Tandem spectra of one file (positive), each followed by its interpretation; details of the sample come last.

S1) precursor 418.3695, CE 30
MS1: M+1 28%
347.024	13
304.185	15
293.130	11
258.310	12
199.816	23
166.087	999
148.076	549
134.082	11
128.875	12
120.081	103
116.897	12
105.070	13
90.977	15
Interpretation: Ion formula C27H48NO2+; adduct and structure open. Estimated probability 1.00. It comes off at 5.0 min.
Assigned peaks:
- 120.081 C8H10N+
- 148.076 C9H10NO+
- 166.087 C9H12NO2+

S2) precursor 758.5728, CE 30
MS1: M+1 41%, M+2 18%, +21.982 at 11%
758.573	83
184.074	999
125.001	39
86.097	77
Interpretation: [M+H]+ of PC 34:2, C42H80NO8P. Estimated probability 0.99. It comes off at 5.1 min.
Assigned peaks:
- 86.097 C5H12N+
- 184.074 C5H15NO4P+
- 758.573 precursor

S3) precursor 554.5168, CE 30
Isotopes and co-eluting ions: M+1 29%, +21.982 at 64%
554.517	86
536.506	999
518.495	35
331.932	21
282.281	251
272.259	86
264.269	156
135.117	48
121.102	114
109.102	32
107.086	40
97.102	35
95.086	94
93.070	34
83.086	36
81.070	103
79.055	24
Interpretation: Likely formula C34H67NO4 ([M+H]+, ion C34H68NO4+). Estimated probability 0.98. It comes off at 5.2 min.
Assigned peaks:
- 81.070 C6H9+
- 95.086 C7H11+
- 121.102 C9H13+
- 135.117 C10H15+
- 264.269 C18H34N+
- 272.259 C16H34NO2+
- 282.281 C18H36NO+
- 536.506 C34H66NO3+ (H2O lost)
- 554.517 precursor

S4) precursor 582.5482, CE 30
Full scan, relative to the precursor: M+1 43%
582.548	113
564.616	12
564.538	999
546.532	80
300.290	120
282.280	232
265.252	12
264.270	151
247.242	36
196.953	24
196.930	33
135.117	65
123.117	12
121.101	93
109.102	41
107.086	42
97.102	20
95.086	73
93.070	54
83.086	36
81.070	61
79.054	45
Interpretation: Ion formula C36H72NO4+; adduct and structure open. Likely class: Sphingolipids. Estimated probability 1.00. It comes off at 5.4 min.
Assigned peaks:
- 79.054 C6H7+
- 81.070 C6H9+
- 93.070 C7H9+
- 95.086 C7H11+
- 107.086 C8H11+
- 109.102 C8H13+
- 121.101 C9H13+
- 135.117 C10H15+
- 264.270 C18H34N+
- 282.280 C18H36NO+
- 300.290 C18H38NO2+
- 564.538 C36H70NO3+ (H2O lost)
- 582.548 precursor

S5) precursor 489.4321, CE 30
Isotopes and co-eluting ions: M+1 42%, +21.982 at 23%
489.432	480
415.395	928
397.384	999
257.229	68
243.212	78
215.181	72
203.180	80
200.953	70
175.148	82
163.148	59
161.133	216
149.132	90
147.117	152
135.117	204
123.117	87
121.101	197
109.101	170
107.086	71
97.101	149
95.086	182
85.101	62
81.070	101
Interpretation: Likely formula C32H56O3 ([M+H]+, ion C32H57O3+). Likely class: Steroids and steroid derivatives. Estimated probability 0.90. It comes off at 5.4 min.
Assigned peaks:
- 81.070 C6H9+
- 85.101 C6H13+
- 95.086 C7H11+
- 97.101 C7H13+
- 107.086 C8H11+
- 109.101 C8H13+
- 121.101 C9H13+
- 123.117 C9H15+
- 135.117 C10H15+
- 147.117 C11H15+
- 149.132 C11H17+
- 161.133 C12H17+
- 163.148 C12H19+
- 175.148 C13H19+
- 203.180 C15H23+
- 215.181 C16H23+
- 243.212 C18H27+
- 397.384 C29H49+ (C3H8O3 lost)
- 415.395 C29H51O+ (C3H6O2 lost)
- 489.432 precursor

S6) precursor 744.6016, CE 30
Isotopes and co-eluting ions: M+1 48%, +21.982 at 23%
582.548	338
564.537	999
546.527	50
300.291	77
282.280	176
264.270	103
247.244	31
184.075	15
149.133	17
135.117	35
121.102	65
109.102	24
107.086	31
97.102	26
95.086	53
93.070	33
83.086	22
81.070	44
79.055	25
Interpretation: Ion formula C42H82NO9+; adduct and structure open. Likely class: Sphingolipids. Estimated probability 1.00. It comes off at 5.4 min.
Assigned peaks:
- 81.070 C6H9+
- 95.086 C7H11+
- 121.102 C9H13+
- 264.270 C18H34N+
- 282.280 C18H36NO+
- 300.291 C18H38NO2+
- 546.527 C36H68NO2+ (C6H14O7 lost)
- 564.537 C36H70NO3+ (C6H12O6 lost)
- 582.548 C36H72NO4+ (C6H10O5 lost)

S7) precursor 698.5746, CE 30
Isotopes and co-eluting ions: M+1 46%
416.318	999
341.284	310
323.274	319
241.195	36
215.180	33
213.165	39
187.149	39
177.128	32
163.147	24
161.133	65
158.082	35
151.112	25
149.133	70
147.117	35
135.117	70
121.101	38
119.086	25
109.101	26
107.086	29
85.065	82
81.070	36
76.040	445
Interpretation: Ion formula C44H76NO5+; adduct and structure open. Likely class: Steroids and steroid derivatives. Estimated probability 0.99. It comes off at 5.5 min.
Assigned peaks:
- 76.040 C2H6NO2+
- 85.065 C5H9O+
- 135.117 C10H15+
- 149.133 C11H17+
- 161.133 C12H17+
- 323.274 C24H35+
- 341.284 C24H37O+
- 416.318 C26H42NO3+

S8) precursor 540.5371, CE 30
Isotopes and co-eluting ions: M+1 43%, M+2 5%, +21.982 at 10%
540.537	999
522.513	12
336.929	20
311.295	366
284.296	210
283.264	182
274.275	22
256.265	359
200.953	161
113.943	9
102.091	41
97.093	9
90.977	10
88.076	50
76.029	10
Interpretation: Ion formula C34H70NO3+; adduct and structure open. Estimated probability 0.99. It comes off at 5.5 min.
Assigned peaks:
- 88.076 C4H10NO+
- 102.091 C5H12NO+
- 256.265 C16H34NO+
- 274.275 C16H36NO2+
- 283.264 C18H35O2+
- 284.296 C18H38NO+
- 311.295 C20H39O2+
- 540.537 precursor

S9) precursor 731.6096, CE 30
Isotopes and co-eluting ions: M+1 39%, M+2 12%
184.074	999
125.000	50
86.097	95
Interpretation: Ion formula C41H84N2O6P+; adduct and structure open. Estimated probability 1.00. It comes off at 5.5 min.
Assigned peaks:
- 86.097 C5H12N+
- 125.000 C2H6O4P+
- 184.074 C5H15NO4P+

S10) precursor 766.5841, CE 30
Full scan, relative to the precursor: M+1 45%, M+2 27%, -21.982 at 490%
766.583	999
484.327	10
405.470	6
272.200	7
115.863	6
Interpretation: [M+Na]+ of HexCer 36:1;O3, C42H81NO9. This ion alone may not settle the call. Estimated probability 0.91. It comes off at 5.5 min.
Assigned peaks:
- 272.200 C16H27NNaO+
- 484.327 C24H47NNaO7+
- 766.583 precursor

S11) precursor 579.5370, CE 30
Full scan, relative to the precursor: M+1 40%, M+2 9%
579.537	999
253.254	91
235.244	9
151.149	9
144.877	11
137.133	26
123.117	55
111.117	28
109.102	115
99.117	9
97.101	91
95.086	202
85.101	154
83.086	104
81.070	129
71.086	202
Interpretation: Ion formula C37H71O4+; adduct and structure open. Likely class: Glycerolipids. Estimated probability 0.99. It comes off at 5.5 min.
Assigned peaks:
- 71.086 C5H11+
- 81.070 C6H9+
- 83.086 C6H11+
- 85.101 C6H13+
- 95.086 C7H11+
- 97.101 C7H13+
- 99.117 C7H15+
- 109.102 C8H13+
- 111.117 C8H15+
- 123.117 C9H15+
- 137.133 C10H17+
- 151.149 C11H19+
- 235.244 C17H31+
- 253.254 C17H33O+
- 579.537 precursor

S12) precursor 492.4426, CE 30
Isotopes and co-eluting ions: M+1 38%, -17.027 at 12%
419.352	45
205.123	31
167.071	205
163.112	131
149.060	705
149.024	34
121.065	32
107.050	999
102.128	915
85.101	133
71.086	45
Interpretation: Ion formula C31H58NO3+; adduct and structure open. Likely class: Fatty Acyls. Estimated probability 0.94. It comes off at 5.6 min.
Assigned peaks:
- 71.086 C5H11+
- 85.101 C6H13+
- 107.050 C7H7O+
- 149.060 C9H9O2+
- 163.112 C11H15O+
- 167.071 C9H11O3+

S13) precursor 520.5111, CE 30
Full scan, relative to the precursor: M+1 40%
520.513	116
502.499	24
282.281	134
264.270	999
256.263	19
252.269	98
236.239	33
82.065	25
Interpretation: ceramide; Cer 18:1;O2/16:0; C34H67NO3; [M+H-H2O]+. It comes off at 5.7 min.
Assigned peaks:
- 252.269 C17H34N+
- 264.270 C18H34N+
- 282.281 C18H36NO+
- 520.513 precursor

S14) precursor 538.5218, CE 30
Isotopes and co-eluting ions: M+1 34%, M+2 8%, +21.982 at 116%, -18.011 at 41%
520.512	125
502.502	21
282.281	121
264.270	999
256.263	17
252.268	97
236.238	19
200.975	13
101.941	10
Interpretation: ceramide; Cer 18:1;O2/16:0; C34H67NO3; [M+H]+. It comes off at 5.7 min.
Assigned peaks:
- 264.270 C18H34N+
- 282.281 C18H36NO+

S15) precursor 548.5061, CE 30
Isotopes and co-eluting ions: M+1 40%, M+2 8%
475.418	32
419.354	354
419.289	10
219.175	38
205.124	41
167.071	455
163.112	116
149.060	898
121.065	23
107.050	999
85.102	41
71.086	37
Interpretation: Ion formula C35H66NO3+; adduct and structure open. Likely class: Fatty Acyls. Estimated probability 0.99. It comes off at 6.9 min.
Assigned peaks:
- 85.102 C6H13+
- 107.050 C7H7O+
- 149.060 C9H9O2+
- 163.112 C11H15O+
- 167.071 C9H11O3+
- 205.124 C13H17O2+
- 419.354 C27H47O3+ (C8H19N lost)

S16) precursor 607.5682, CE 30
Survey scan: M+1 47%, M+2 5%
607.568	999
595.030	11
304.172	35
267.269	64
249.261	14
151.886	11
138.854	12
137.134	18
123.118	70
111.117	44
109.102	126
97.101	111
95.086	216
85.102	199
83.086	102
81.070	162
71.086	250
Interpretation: Ion formula C39H75O4+; adduct and structure open. Likely class: Glycerolipids. Estimated probability 1.00. It comes off at 8.3 min.
Assigned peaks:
- 71.086 C5H11+
- 81.070 C6H9+
- 83.086 C6H11+
- 85.102 C6H13+
- 95.086 C7H11+
- 97.101 C7H13+
- 109.102 C8H13+
- 111.117 C8H15+
- 123.118 C9H15+
- 137.134 C10H17+
- 267.269 C18H35O+
- 607.568 precursor

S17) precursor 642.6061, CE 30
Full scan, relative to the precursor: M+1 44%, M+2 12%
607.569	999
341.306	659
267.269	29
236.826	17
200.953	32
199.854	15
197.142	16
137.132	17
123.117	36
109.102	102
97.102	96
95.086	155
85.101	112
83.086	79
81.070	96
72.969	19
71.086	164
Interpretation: Head-group and chain ions give diacylglycerol: DG 18:0_18:0, C39H76O5, [M+NH4]+. The spectrum gives chain length, not branching or attachment site. It comes off at 8.3 min.
Assigned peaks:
- 71.086 C5H11+
- 81.070 C6H9+
- 83.086 C6H11+
- 85.101 C6H13+
- 95.086 C7H11+
- 97.102 C7H13+
- 109.102 C8H13+
- 341.306 C21H41O3+
- 607.569 C39H75O4+ (H2O + NH3 lost)

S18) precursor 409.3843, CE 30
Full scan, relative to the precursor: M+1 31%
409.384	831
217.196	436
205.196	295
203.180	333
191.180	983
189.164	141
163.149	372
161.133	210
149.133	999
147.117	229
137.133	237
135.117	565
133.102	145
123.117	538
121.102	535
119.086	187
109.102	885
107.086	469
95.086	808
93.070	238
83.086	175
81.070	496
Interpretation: Ion formula C30H49+; adduct and structure open. Estimated probability 1.00. It comes off at 11.0 min.
Assigned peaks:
- 81.070 C6H9+
- 83.086 C6H11+
- 93.070 C7H9+
- 95.086 C7H11+
- 107.086 C8H11+
- 109.102 C8H13+
- 119.086 C9H11+
- 121.102 C9H13+
- 123.117 C9H15+
- 133.102 C10H13+
- 135.117 C10H15+
- 137.133 C10H17+
- 147.117 C11H15+
- 149.133 C11H17+
- 161.133 C12H17+
- 163.149 C12H19+
- 189.164 C14H21+
- 191.180 C14H23+
- 203.180 C15H23+
- 205.196 C15H25+
- 217.196 C16H25+ (C14H24 lost)
- 409.384 precursor

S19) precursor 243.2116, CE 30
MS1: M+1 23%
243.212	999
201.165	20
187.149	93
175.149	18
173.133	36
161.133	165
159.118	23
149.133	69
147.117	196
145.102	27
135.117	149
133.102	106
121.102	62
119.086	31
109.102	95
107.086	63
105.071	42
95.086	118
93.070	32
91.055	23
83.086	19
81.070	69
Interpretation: Ion formula C18H27+; adduct and structure open. Estimated probability 1.00. It comes off at 11.8 min.
Assigned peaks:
- 81.070 C6H9+ (C12H18 lost)
- 83.086 C6H11+ (C12H16 lost)
- 91.055 C7H7+ (C11H20 lost)
- 93.070 C7H9+ (C11H18 lost)
- 95.086 C7H11+ (C11H16 lost)
- 105.071 C8H9+ (C10H18 lost)
- 107.086 C8H11+ (C10H16 lost)
- 109.102 C8H13+ (C10H14 lost)
- 119.086 C9H11+ (C9H16 lost)
- 121.102 C9H13+ (C9H14 lost)
- 133.102 C10H13+ (C8H14 lost)
- 135.117 C10H15+ (C8H12 lost)
- 145.102 C11H13+ (C7H14 lost)
- 147.117 C11H15+ (C7H12 lost)
- 149.133 C11H17+ (C7H10 lost)
- 159.118 C12H15+ (C6H12 lost)
- 161.133 C12H17+ (C6H10 lost)
- 173.133 C13H17+ (C5H10 lost)
- 175.149 C13H19+ (C5H8 lost)
- 187.149 C14H19+ (C4H8 lost)
- 201.165 C15H21+ (C3H6 lost)
- 243.212 precursor

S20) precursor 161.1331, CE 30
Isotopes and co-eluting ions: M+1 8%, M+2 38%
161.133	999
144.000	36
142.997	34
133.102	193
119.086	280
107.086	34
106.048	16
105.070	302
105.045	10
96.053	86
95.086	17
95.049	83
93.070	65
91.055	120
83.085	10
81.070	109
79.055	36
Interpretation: Ion formula C12H17+; adduct and structure open. Estimated probability 0.99. It comes off at 11.9 min.
Assigned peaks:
- 79.055 C6H7+ (C6H10 lost)
- 81.070 C6H9+ (C6H8 lost)
- 91.055 C7H7+ (C5H10 lost)
- 93.070 C7H9+ (C5H8 lost)
- 95.086 C7H11+ (C5H6 lost)
- 105.070 C8H9+ (C4H8 lost)
- 107.086 C8H11+ (C4H6 lost)
- 119.086 C9H11+ (C3H6 lost)
- 133.102 C10H13+ (C2H4 lost)
- 161.133 precursor

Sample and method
Sample origin: Homo sapiens
Instrument: Thermo Q Exactive Plus Orbitrap
Time: time point 11
Method: CSH, positive mode
Material: jejunum lumen supernatant
Sample: factor: Time point 11
Title: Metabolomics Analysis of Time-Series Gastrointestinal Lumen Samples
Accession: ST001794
